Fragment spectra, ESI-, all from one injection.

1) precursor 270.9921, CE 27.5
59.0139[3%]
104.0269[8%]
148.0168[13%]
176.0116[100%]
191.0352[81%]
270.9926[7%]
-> Likely formula C10H8O7S ([M-H]-, ion C10H7O7S-). Class: Coumarins and derivatives. (p = 0.99).
Ranked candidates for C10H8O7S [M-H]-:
(6-methoxy-2-oxochromen-7-yl) hydrogen sulfate, COc1cc2ccc(=O)oc2cc1OS(=O)(=O)O 29%
(7-methoxy-2-oxochromen-6-yl) hydrogen sulfate, COc1cc2oc(=O)ccc2cc1OS(=O)(=O)O 12%
something else 59%
Fragment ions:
191.0352 C10H7O4- loss of SO3
270.9926 C10H7O7S- precursor

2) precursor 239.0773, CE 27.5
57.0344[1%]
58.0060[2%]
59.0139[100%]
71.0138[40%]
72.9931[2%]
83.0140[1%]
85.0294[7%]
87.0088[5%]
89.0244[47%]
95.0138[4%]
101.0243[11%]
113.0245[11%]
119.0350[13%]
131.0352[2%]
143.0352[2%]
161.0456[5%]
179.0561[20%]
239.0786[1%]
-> Composition C8H15O8-; not identified further. (p = 0.99).
Fragment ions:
59.0139 C2H3O2-
71.0138 C3H3O2-
85.0294 C4H5O2-
87.0088 C3H3O3-
89.0244 C3H5O3-
101.0243 C4H5O3-
113.0245 C5H5O3-
119.0350 C4H7O4-
161.0456 C6H9O5- loss of C2H6O3
179.0561 C6H11O6- loss of C2H4O2
239.0786 C8H15O8- precursor

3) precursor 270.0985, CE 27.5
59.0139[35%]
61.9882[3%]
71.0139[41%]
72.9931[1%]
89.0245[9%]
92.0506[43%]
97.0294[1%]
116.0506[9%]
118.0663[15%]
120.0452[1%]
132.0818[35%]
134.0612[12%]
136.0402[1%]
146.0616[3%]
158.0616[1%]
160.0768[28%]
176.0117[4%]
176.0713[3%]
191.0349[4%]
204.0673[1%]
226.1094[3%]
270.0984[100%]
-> Likely formula C12H17NO6 ([M-H]-, ion C12H16NO6-). (p = 1.00).
Ranked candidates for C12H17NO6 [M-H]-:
O=C(O)c1ccccc1NCC(O)C(O)C(O)CO 15%
O=C(O)c1ccc(NCC(O)C(O)C(O)CO)cc1 (in silico) 3%
something else 82%
Fragment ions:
59.0139 C2H3O2-
71.0139 C3H3O2-
89.0245 C3H5O3-
92.0506 C6H6N-
116.0506 C8H6N-
118.0663 C8H8N-
132.0818 C9H10N-
134.0612 C8H8NO-
146.0616 C9H8NO-
160.0768 C10H10NO-
176.0713 C10H10NO2- loss of C2H6O4
191.0349 C10H7O4- loss of C2H9NO2
270.0984 C12H16NO6- precursor

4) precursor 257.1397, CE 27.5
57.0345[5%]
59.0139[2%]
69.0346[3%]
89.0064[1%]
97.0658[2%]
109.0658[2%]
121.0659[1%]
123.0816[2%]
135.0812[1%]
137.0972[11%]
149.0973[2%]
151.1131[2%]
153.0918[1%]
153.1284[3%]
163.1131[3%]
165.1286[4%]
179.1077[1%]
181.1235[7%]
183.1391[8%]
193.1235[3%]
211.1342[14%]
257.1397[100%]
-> Composition C13H21O5-; not identified further. (p = 1.00).
Fragment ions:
57.0345 C3H5O-
59.0139 C2H3O2-
69.0346 C4H5O-
97.0658 C6H9O-
109.0658 C7H9O-
121.0659 C8H9O-
123.0816 C8H11O-
135.0812 C9H11O-
137.0972 C9H13O-
149.0973 C10H13O-
151.1131 C10H15O-
153.0918 C9H13O2-
153.1284 C10H17O-
163.1131 C11H15O- loss of C2H6O4
165.1286 C11H17O- loss of C2H4O4
179.1077 C11H15O2- loss of C2H6O3
181.1235 C11H17O2- loss of C2H4O3
183.1391 C11H19O2- loss of C2H2O3
193.1235 C12H17O2- loss of CH2O2 + H2O
211.1342 C12H19O3- loss of CH2O2
257.1397 C13H21O5- precursor

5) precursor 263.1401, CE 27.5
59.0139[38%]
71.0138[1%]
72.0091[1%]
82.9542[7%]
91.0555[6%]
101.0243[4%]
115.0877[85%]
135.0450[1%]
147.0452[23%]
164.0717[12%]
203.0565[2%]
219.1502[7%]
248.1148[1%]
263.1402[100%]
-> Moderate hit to Valylphenylalanine, CC(C)C(N)C(=O)NC(Cc1ccccc1)C(=O)O; C14H20N2O3 as [M-H]-. The formula is firmer than the structure. Belongs to Organic acids and derivatives > Carboxylic acids and derivatives.
Fragment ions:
91.0555 C7H7-
115.0877 C5H11N2O-
147.0452 C9H7O2-
164.0717 C9H10NO2- loss of C5H9NO
219.1502 C13H19N2O- loss of CO2
263.1402 C14H19N2O3- precursor

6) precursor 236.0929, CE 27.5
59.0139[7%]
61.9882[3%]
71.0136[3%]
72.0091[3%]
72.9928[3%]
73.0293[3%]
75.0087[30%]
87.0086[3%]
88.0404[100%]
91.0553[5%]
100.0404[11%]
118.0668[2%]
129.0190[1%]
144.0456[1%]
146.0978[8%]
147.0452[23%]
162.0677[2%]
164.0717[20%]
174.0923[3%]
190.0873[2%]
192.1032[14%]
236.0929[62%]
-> Composition C12H14NO4-; not identified further. Class: Carboxylic acids and derivatives. (p = 1.00).
Fragment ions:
59.0139 C2H3O2-
75.0087 C2H3O3-
88.0404 C3H6NO2-
91.0553 C7H7-
100.0404 C4H6NO2-
146.0978 C10H12N- loss of C2H2O4
147.0452 C9H7O2- loss of C3H7NO2
164.0717 C9H10NO2- loss of C3H4O2
192.1032 C11H14NO2- loss of CO2
236.0929 C12H14NO4- precursor

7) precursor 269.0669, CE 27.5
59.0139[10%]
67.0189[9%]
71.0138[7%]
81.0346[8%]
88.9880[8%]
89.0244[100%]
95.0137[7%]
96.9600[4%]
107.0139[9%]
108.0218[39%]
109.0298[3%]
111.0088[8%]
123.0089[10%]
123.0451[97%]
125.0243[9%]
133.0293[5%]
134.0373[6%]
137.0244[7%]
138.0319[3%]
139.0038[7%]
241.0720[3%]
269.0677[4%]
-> Likely formula C12H14O7 ([M-H]-, ion C12H13O7-). (p = 0.92).
Fragment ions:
59.0139 C2H3O2-
67.0189 C4H3O-
71.0138 C3H3O2-
81.0346 C5H5O-
88.9880 C2HO4-
89.0244 C3H5O3-
95.0137 C5H3O2-
108.0218 C6H4O2-•
111.0088 C5H3O3-
123.0451 C7H7O2-
125.0243 C6H5O3-
133.0293 C8H5O2-
137.0244 C7H5O3-
269.0677 C12H13O7- precursor

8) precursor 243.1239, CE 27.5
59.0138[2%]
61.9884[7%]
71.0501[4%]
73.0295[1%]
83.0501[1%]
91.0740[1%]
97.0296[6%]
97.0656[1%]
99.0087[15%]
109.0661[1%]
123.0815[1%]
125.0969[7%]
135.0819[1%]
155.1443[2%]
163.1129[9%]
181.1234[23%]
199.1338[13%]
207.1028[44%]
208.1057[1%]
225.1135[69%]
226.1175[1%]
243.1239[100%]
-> 4-Oxododecanedioic acid, C12H20O5, [M-H]-, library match (level 2). SMILES O=C(O)CCCCCCCC(=O)CCC(=O)O Lipid shorthand: FA 12:2;O3. Class: Organic acids and derivatives > Keto acids and derivatives.
Fragment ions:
59.0138 C2H3O2- acetate or sugar cross-ring ion
71.0501 C4H7O-
83.0501 C5H7O-
97.0296 C5H5O2-
99.0087 C4H3O3- from *C(=O)CCC(=O)O
109.0661 C7H9O-
125.0969 C8H13O-
155.1443 C10H19O- loss of C2O4
163.1129 C11H15O- loss of CH4O4
181.1234 C11H17O2- loss of CH2O3
199.1338 C11H19O3- loss of CO2
207.1028 C12H15O3- loss of 2 H2O
225.1135 C12H17O4- loss of H2O
243.1239 C12H19O5- precursor

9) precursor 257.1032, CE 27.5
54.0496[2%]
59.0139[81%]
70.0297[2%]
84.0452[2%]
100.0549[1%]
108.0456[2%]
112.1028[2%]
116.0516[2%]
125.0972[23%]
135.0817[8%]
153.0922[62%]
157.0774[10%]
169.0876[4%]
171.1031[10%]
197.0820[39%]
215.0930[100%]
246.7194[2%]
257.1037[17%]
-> Composition C12H17O6-; not identified further. (p = 1.00).
Fragment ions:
59.0139 C2H3O2-
125.0972 C8H13O-
135.0817 C9H11O-
153.0922 C9H13O2-
171.1031 C9H15O3- loss of C3H2O3
197.0820 C10H13O4- loss of C2H4O2
215.0930 C10H15O5- loss of C2H2O
257.1037 C12H17O6- precursor

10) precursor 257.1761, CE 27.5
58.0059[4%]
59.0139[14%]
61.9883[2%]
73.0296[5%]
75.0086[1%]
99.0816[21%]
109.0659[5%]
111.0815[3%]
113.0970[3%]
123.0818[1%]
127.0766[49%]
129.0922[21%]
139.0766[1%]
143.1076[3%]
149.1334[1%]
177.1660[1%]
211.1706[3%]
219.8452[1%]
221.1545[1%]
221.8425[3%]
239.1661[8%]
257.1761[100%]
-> Composition C14H25O4-; not identified further. Class: Fatty Acyls. (p = 1.00).
Fragment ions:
59.0139 C2H3O2-
73.0296 C3H5O2-
99.0816 C6H11O-
109.0659 C7H9O-
111.0815 C7H11O-
113.0970 C7H13O-
127.0766 C7H11O2-
129.0922 C7H13O2-
143.1076 C8H15O2-
211.1706 C13H23O2- loss of CH2O2
257.1761 C14H25O4- precursor

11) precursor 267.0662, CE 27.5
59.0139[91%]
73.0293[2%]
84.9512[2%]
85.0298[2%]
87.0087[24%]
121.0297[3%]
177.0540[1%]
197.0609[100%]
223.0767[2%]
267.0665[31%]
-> Likely formula C16H12O4 ([M-H]-, ion C16H11O4-). (p = 0.95).
Ranked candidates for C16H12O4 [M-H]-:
9H-xanthen-1-yl 2-oxopropanoate, CC(=O)C(=O)Oc1cccc2c1Cc1ccccc1O2 13%
something else 87%
Fragment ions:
59.0139 C2H3O2-
87.0087 C3H3O3-
197.0609 C13H9O2- loss of C3H2O2
267.0665 C16H11O4- precursor

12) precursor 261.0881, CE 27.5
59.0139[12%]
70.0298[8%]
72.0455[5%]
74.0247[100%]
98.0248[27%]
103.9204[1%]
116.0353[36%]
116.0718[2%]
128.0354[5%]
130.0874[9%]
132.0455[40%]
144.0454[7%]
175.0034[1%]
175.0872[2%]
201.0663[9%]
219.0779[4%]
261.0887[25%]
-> Likely formula C13H14N2O4 ([M-H]-, ion C13H13N2O4-). (p = 1.00).
Ranked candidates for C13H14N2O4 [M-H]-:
2-acetamido-3-(5-hydroxy-1H-indol-3-yl)propanoic acid, CC(=O)NC(Cc1c[nH]c2ccc(O)cc12)C(=O)O 24%
2-acetamido-3-(2-oxo-1,3-dihydroindol-3-yl)propanoic acid, CC(=O)NC(CC1C(=O)Nc2ccccc21)C(=O)O 16%
CC(=O)NC(Cc1c[nH]c2cc(O)ccc12)C(=O)O 9%
something else 51%
Fragment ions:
59.0139 C2H3O2-
70.0298 C3H4NO-
72.0455 C3H6NO-
74.0247 C2H4NO2-
98.0248 C4H4NO2-
116.0353 C4H6NO3-
128.0354 C5H6NO3-
132.0455 C8H6NO-
144.0454 C9H6NO-
201.0663 C11H9N2O2- loss of C2H4O2
261.0887 C13H13N2O4- precursor

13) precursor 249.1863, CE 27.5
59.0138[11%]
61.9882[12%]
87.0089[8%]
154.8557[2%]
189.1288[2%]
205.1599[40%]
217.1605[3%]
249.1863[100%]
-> Composition C16H25O2-; not identified further. (p = 1.00).
Fragment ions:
59.0138 C2H3O2-
189.1288 C13H17O- loss of C3H8O
205.1599 C14H21O- loss of C2H4O
249.1863 C16H25O2- precursor

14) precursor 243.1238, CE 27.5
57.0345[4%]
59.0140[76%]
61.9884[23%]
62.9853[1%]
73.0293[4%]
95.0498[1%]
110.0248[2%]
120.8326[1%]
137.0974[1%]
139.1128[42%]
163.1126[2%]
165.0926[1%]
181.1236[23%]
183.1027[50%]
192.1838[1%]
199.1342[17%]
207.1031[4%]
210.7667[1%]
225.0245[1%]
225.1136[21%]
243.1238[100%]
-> Composition C12H19O5-; not identified further. (p = 1.00).
Fragment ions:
57.0345 C3H5O-
59.0140 C2H3O2-
73.0293 C3H5O2-
139.1128 C9H15O-
181.1236 C11H17O2- loss of CH2O3
183.1027 C10H15O3- loss of C2H4O2
199.1342 C11H19O3- loss of CO2
207.1031 C12H15O3- loss of 2 H2O
225.1136 C12H17O4- loss of H2O
243.1238 C12H19O5- precursor

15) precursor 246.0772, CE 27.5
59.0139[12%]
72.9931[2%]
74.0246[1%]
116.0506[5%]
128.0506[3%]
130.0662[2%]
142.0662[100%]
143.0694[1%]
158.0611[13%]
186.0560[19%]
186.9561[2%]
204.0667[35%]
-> Composition C13H12NO4-; not identified further. Class: Indoles and derivatives. (p = 1.00).
Fragment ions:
59.0139 C2H3O2-
116.0506 C8H6N-
142.0662 C10H8N-
158.0611 C10H8NO- loss of C3H4O3
186.0560 C11H8NO2- loss of C2H4O2
204.0667 C11H10NO3- loss of C2H2O

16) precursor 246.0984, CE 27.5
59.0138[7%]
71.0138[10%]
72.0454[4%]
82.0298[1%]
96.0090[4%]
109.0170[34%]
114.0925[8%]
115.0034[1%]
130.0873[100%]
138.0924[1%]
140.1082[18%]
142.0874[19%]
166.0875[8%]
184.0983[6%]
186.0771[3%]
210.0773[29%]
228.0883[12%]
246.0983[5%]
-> Likely formula C10H17NO6 ([M-H]-, ion C10H16NO6-). Class: Carboxylic acids and derivatives. (p = 0.99).
Ranked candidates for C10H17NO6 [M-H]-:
CCC(C)C(NC(=O)CC(O)C(=O)O)C(=O)O 23%
CCC(C)C(NC(=O)C(O)CC(=O)O)C(=O)O (in silico) 5%
something else 72%
Fragment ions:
59.0138 C2H3O2-
71.0138 C3H3O2-
96.0090 C4H2NO2-
109.0170 C5H3NO2-•
114.0925 C6H12NO-
130.0873 C6H12NO2-
140.1082 C8H14NO-
142.0874 C7H12NO2-
166.0875 C9H12NO2- loss of CH4O4
184.0983 C9H14NO3- loss of CH2O3
210.0773 C10H12NO4- loss of 2 H2O
228.0883 C10H14NO5- loss of H2O
246.0983 C10H16NO6- precursor

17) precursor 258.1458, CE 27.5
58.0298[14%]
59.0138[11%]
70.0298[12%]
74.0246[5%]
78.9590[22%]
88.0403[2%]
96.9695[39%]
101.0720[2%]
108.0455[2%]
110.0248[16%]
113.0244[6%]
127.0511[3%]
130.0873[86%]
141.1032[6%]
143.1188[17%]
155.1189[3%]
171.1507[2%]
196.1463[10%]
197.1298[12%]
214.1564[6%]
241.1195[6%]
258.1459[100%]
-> Likely formula C11H21N3O4 ([M-H]-, ion C11H20N3O4-). Class: Carboxylic acids and derivatives. (p = 0.93).
Fragment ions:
58.0298 C2H4NO-
59.0138 C2H3O2-
70.0298 C3H4NO-
74.0246 C2H4NO2-
110.0248 C5H4NO2-
113.0244 C5H5O3-
130.0873 C6H12NO2-
141.1032 C7H13N2O-
143.1188 C7H15N2O-
197.1298 C10H17N2O2- loss of CH3NO2
214.1564 C10H20N3O2- loss of CO2
241.1195 C11H17N2O4- loss of NH3
258.1459 C11H20N3O4- precursor

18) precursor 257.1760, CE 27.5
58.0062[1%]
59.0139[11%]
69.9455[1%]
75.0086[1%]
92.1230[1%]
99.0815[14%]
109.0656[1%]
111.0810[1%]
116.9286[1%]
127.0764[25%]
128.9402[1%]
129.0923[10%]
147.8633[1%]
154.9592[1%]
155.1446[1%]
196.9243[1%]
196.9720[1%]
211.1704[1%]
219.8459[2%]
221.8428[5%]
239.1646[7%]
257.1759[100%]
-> Composition C14H25O4-; not identified further. Class: Fatty Acyls. (p = 1.00).
Fragment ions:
59.0139 C2H3O2-
75.0086 C2H3O3-
99.0815 C6H11O-
109.0656 C7H9O-
127.0764 C7H11O2-
129.0923 C7H13O2-
155.1446 C10H19O-
211.1704 C13H23O2- loss of CH2O2
239.1646 C14H23O3- loss of H2O
257.1759 C14H25O4- precursor

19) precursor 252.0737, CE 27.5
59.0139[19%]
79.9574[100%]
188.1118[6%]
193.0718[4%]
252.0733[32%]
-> Likely formula C9H19NO3S2 ([M-H]-, ion C9H18NO3S2-). (p = 0.92).
Ranked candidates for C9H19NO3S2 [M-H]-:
O=S(=O)(O)SCCNCCCCC1CC1 (in silico) 7%
CCCCN(CCCC)C(=S)S(=O)(=O)O (in silico) 5%
O=S(=O)(O)SCCNCCC1CCCC1 (in silico) 3%
something else 85%
Fragment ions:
59.0139 C2H3O2-
188.1118 C9H18NOS- loss of O2S
252.0733 C9H18NO3S2- precursor

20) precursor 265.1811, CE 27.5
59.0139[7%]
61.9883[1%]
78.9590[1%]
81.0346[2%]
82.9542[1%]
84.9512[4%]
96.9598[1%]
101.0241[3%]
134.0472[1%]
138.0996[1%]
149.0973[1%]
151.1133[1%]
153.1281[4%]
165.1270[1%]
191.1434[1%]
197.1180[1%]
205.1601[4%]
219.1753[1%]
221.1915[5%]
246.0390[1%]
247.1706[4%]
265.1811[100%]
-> Composition C16H25O3-; not identified further. (p = 0.99).
Fragment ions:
59.0139 C2H3O2-
81.0346 C5H5O-
101.0241 C4H5O3-
149.0973 C10H13O-
151.1133 C10H15O-
153.1281 C10H17O-
191.1434 C13H19O- loss of C3H6O2
197.1180 C11H17O3- loss of C5H8
205.1601 C14H21O- loss of C2H4O2
219.1753 C15H23O- loss of CH2O2
221.1915 C15H25O- loss of CO2
247.1706 C16H23O2- loss of H2O
265.1811 C16H25O3- precursor

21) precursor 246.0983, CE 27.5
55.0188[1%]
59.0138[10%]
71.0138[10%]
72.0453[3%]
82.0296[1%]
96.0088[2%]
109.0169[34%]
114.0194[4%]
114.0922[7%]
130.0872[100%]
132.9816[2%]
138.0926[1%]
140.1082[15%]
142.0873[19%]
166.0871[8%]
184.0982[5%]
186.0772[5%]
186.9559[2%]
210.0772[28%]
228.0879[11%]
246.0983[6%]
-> Likely formula C10H17NO6 ([M-H]-, ion C10H16NO6-). Class: Carboxylic acids and derivatives. (p = 0.98).
Ranked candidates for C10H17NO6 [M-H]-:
CCC(C)C(NC(=O)CC(O)C(=O)O)C(=O)O 23%
CCC(C)C(NC(=O)C(O)CC(=O)O)C(=O)O (in silico) 5%
something else 72%
Fragment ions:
59.0138 C2H3O2-
71.0138 C3H3O2-
109.0169 C5H3NO2-•
114.0922 C6H12NO-
130.0872 C6H12NO2-
140.1082 C8H14NO-
142.0873 C7H12NO2-
166.0871 C9H12NO2- loss of CH4O4
184.0982 C9H14NO3- loss of CH2O3
186.0772 C8H12NO4- loss of C2H4O2
210.0772 C10H12NO4- loss of 2 H2O
228.0879 C10H14NO5- loss of H2O
246.0983 C10H16NO6- precursor

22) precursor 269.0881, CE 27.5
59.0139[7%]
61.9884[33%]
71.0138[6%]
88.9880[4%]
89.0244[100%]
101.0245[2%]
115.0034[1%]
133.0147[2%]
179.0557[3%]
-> Composition C9H17O9-; not identified further. (p = 0.99).
Fragment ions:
59.0139 C2H3O2-
71.0138 C3H3O2-
88.9880 C2HO4-
89.0244 C3H5O3-

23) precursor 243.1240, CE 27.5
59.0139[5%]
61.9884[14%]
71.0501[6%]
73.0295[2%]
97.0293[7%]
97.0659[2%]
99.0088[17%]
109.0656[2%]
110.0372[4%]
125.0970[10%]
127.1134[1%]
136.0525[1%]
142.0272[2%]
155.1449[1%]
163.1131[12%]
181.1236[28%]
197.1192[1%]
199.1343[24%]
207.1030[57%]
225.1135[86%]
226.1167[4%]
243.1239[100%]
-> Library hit: 4-Oxododecanedioic acid; C12H20O5; [M-H]-; O=C(O)CCCCCCCC(=O)CCC(=O)O. (Organic acids and derivatives > Keto acids and derivatives).
Fragment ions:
59.0139 C2H3O2- acetate or sugar cross-ring ion
71.0501 C4H7O-
97.0293 C5H5O2-
97.0659 C6H9O-
99.0088 C4H3O3- from *C(=O)CCC(=O)O
109.0656 C7H9O-
125.0970 C8H13O-
163.1131 C11H15O- loss of CH4O4
181.1236 C11H17O2- loss of CH2O3
199.1343 C11H19O3- loss of CO2
207.1030 C12H15O3- loss of 2 H2O
225.1135 C12H17O4- loss of H2O
243.1239 C12H19O5- precursor

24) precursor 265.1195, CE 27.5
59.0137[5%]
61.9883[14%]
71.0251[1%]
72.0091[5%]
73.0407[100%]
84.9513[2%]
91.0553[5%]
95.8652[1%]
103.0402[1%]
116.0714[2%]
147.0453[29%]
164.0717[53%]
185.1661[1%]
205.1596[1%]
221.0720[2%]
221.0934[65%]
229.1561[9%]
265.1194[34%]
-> Composition C13H17N2O4-; not identified further. Class: Carboxylic acids and derivatives. (p = 0.99).
Fragment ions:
59.0137 C2H3O2-
72.0091 C2H2NO2-
73.0407 C2H5N2O-
91.0553 C7H7-
147.0453 C9H7O2-
164.0717 C9H10NO2-
221.0934 C11H13N2O3- loss of C2H4O
265.1194 C13H17N2O4- precursor

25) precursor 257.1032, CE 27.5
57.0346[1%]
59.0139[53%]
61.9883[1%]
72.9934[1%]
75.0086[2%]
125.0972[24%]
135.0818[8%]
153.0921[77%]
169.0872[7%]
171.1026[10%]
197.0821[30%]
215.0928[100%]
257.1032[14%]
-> Composition C12H17O6-; not identified further. (p = 1.00).
Fragment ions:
59.0139 C2H3O2-
125.0972 C8H13O-
135.0818 C9H11O-
153.0921 C9H13O2-
169.0872 C9H13O3- loss of C3H4O3
171.1026 C9H15O3- loss of C3H2O3
197.0821 C10H13O4- loss of C2H4O2
215.0928 C10H15O5- loss of C2H2O
257.1032 C12H17O6- precursor

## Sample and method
Organism listed for the study: Manihot esculenta
Acquired on: Q Exactive
Dataset: Reference metabolome of Manihot esculenta, several tissues, redundant spectra removed
